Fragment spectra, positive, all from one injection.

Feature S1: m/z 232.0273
60.082(4.82); 85.029(46.00) C4H5O2+; 110.060(36.04) C6H8NO+; 152.070(100.00) C8H10NO2+; 173.081(6.27); 232.027(20.75) precursor
Annotation: Ion formula C8H10NO5S+; adduct and structure open. Class: Organic sulfuric acids and derivatives. tR 287 s.

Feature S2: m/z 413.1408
120.066(7.29) C4H10NO3+ from *NC(C(=O)O)C(C)O; 136.062(100.00); 162.041(58.69); 281.099(89.89) C9H17N2O8+; 413.138(11.57) precursor
Annotation: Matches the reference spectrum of N6-Threonylcarbamoyladenosine. Formula C15H20N6O8, ion [M+H]+, structure CC(O)C(NC(=O)Nc1ncnc2c1ncn2C1OC(CO)C(O)C1O)C(=O)O. Compound class: Nucleosides, nucleotides, and analogues / Purine nucleosides. tR 289 s.

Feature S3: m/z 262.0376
84.045(5.80) C4H6NO+; 86.097(9.62); 87.100(6.87); 108.045(90.62) C6H6NO+; 132.102(4.25); 133.105(5.13); 140.070(13.27) C7H10NO2+; 150.055(4.10) C8H8NO2+; 182.081(100.00) C9H12NO3+; 262.037(25.93) precursor
Annotation: Ion C9H12NO6S+, likely [M+H]+ of C9H11NO6S; structure open. tR 293 s.
Candidates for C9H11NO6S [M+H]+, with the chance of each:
- (4-acetamido-2-methoxyphenyl) hydrogen sulfate, COc1cc(NC(C)=O)ccc1OS(=O)(=O)O: 0.44
- COc1ccc(NC(C)=O)cc1OS(=O)(=O)O (in silico): 0.08
- other: 0.48

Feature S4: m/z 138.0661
56.976(3.88); 69.045(19.64) C3H5N2+; 83.061(11.97) C4H7N2+; 96.949(7.87); 109.040(4.72) C5H5N2O+; 110.060(8.11); 110.071(43.73) C5H8N3+; 120.002(4.52); 120.045(12.38); 123.043(9.47) C5H5N3O+•; 138.066(100.00) precursor
Annotation: Ion formula C6H8N3O+; adduct and structure open. tR 304 s.

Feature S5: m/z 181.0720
55.019(2.98) C3H3O+; 55.055(1.43) C4H7+; 67.055(4.09) C5H7+; 79.055(2.75); 81.070(1.67); 83.086(1.63); 91.055(1.92); 93.070(6.29); 96.056(1.84) C4H6N3+; 107.086(3.23); 109.101(2.48); 111.081(3.60); 111.969(2.06); 116.972(4.43); 117.070(1.76); 121.101(2.20); 123.081(2.91); 124.051(26.98) C5H6N3O+; 129.979(1.66); 135.080(10.52); 137.082(3.00); 138.066(2.71) C6H8N3O+; 139.075(4.76) C6H9N3O+•; 139.988(2.51); 142.061(8.72) C5H8N3O2+; 153.091(9.80); 163.075(1.63); 181.072(100.00) precursor
Annotation: Ion C7H9N4O2+, likely [M+H]+ of C7H8N4O2; structure open. tR 334 s.
Candidates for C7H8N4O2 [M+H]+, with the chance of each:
- Theophylline, Cn1c(=O)c2[nH]cnc2n(C)c1=O: 0.28
- 1,9-dimethyl-7H-purine-6,8-dione, Cn1cnc2c([nH]c(=O)n2C)c1=O: 0.19
- Cn1c2ncnc-2c(O)n(C)c1=O: 0.13
- other: 0.40

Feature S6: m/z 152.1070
59.050(6.31) C3H7O+; 91.055(79.63) C7H7+; 110.060(100.00) C6H8NO+; 152.106(14.54) precursor
Annotation: Ion formula C9H14NO+; adduct and structure open. Class: Benzene and substituted derivatives. tR 288 s.

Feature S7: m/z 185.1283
98.060(12.32) C5H8NO+; 100.076(6.19) C5H10NO+; 116.972(4.61); 125.107(21.17) C7H13N2+; 126.091(100.00) C7H12NO+; 143.118(13.01) C7H15N2O+; 185.128(22.11) precursor
Annotation: Ion formula C9H17N2O2+; adduct and structure open. tR 292 s.

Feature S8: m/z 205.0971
118.065(19.79) C8H8N+; 132.081(6.94) C9H10N+; 144.081(12.71) C10H10N+; 146.060(68.85) C9H8NO+; 159.091(9.61) C10H11N2+; 170.060(6.22) C11H8NO+; 188.070(100.00) C11H10NO2+
Annotation: Ion formula C11H13N2O2+; adduct and structure open. Class: Indoles and derivatives. tR 309 s.

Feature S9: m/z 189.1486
59.050(4.71) C3H7O+; 69.071(6.02) C5H9+; 71.050(14.50) C4H7O+; 79.055(6.37) C6H7+; 81.070(29.86) C6H9+; 93.070(48.17) C7H9+; 95.086(12.96) C7H11+; 97.065(9.75) C6H9O+; 102.055(4.11); 107.086(48.95) C8H11+; 109.101(13.15) C8H13+; 135.117(42.80) C10H15+; 148.018(5.79); 153.127(100.00) C10H17O+; 165.982(4.04); 166.029(14.36)
Annotation: Ion C10H21O3+, likely [M+H]+ of C10H20O3; structure open. tR 325 s.
Candidates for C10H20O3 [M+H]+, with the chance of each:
- 10-Hydroxydecanoic acid, O=C(O)CCCCCCCCCO: 0.06
- 3-Hydroxydecanoic acid, CCCCCCCC(O)CC(=O)O: 0.05
- other: 0.89

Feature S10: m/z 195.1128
70.066(49.41) C4H8N+; 89.060(6.98); 98.060(21.53) C5H8NO+; 109.959(2.94); 120.044(37.62) C7H6NO+; 136.048(3.25); 138.066(5.63); 195.112(100.00) precursor
Annotation: Ion formula C10H15N2O2+; adduct and structure open. tR 291 s.
Candidates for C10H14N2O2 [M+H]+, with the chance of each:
- O=C1C2CCCN2C(=O)C2CCCN12: 0.18
- 4-amino-N-(3-hydroxypropyl)benzamide, Nc1ccc(C(=O)NCCCO)cc1: 0.07
- 3-aminopropyl 4-aminobenzoate, NCCCOC(=O)c1ccc(N)cc1: 0.04
- other: 0.71

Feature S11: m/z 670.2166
118.065(5.57) C8H8N+; 144.081(7.62) C10H10N+; 146.060(44.21); 159.092(5.17) C10H11N2+; 188.070(100.00); 205.097(77.25); 409.186(13.85); 466.128(7.29)
Annotation: C32H29FN9O7+ fits the precursor and fragments; [M+H]+ of C32H28FN9O7. Structure not assigned. tR 292 s.

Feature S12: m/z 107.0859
65.039(9.39) C5H5+; 67.055(5.58) C5H7+; 79.055(19.67) C6H7+; 91.055(79.88) C7H7+; 105.070(35.11); 107.086(100.00) precursor
Annotation: Ion formula C8H11+; adduct and structure open. tR 324 s.
Candidates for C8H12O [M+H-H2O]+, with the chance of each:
- 2,5-dimethylcyclohexa-2,4-dien-1-ol, CC1=CC=C(C)C(O)C1: 0.07
- 1,5-dimethylcyclohexa-2,4-dien-1-ol, CC1=CC=CC(C)(O)C1: 0.06
- 1,4-dimethylcyclohexa-2,4-dien-1-ol, CC1=CCC(C)(O)C=C1: 0.05
- other: 0.82

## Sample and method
Organism or sample type: Homo sapiens
Study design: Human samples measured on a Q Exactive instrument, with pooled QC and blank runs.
This injection: method: Q Exactive
Study: data grenoble-08-06-2020-blabla
